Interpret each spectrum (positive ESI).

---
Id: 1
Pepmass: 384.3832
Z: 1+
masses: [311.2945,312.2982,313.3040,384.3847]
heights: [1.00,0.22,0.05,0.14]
ion: ["C20H39O2+",null,null,"C24H50NO2+ precursor"]
Result: Ion formula C24H50NO2+; adduct and structure open. Likely class: Fatty Acyls. Estimated probability 0.98. RT 9.5 min.

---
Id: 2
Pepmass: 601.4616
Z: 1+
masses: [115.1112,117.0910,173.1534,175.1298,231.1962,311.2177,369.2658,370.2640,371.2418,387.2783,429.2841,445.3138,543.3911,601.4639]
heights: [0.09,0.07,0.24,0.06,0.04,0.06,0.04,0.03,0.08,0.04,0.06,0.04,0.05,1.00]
ion: ["C7H15O+","C6H13O2+","C10H21O2+",null,"C13H27O3+","C16H32NaO4+",null,null,"C18H36NaO6+",null,"C21H42NaO7+","C22H46NaO7+","C28H56NaO8+","C32H66NaO8+ precursor"]
Result: Likely formula C32H66O8 ([M+Na]+, ion C32H66NaO8+). Another ion of the same compound would help confirm this. Estimated probability 0.91. RT 11.4 min.

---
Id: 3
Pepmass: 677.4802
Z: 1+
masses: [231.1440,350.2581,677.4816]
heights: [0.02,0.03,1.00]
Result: Likely formula C34H70O11 ([M+Na]+, ion C34H70NaO11+). Another ion of the same compound would help confirm this. Estimated probability 0.92. RT 9.5 min.

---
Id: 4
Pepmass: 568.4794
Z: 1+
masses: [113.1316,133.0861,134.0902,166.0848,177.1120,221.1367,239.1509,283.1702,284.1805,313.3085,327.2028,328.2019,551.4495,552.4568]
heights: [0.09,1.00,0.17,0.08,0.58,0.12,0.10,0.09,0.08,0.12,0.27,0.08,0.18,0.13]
ion: ["C8H17+",null,null,"C9H12NO2+",null,null,null,null,null,null,"C14H31O8+",null,"C30H63O8+",null]
Result: Likely formula C30H62O8 ([M+NH4]+, ion C30H66NO8+). Likely class: Organooxygen compounds. Estimated probability 0.98. RT 10.5 min.
Candidates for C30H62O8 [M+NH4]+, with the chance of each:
48% CCCCCCCCCCCCCCCCOCCOCCOCCOCCOCCOCCOCCO
52% none of these

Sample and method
Organism listed for the study: Homo sapiens
Instrument: maXis
Material: child mattress dust
Health: no asthma
Study: Mattress Dust
Tags: asthma
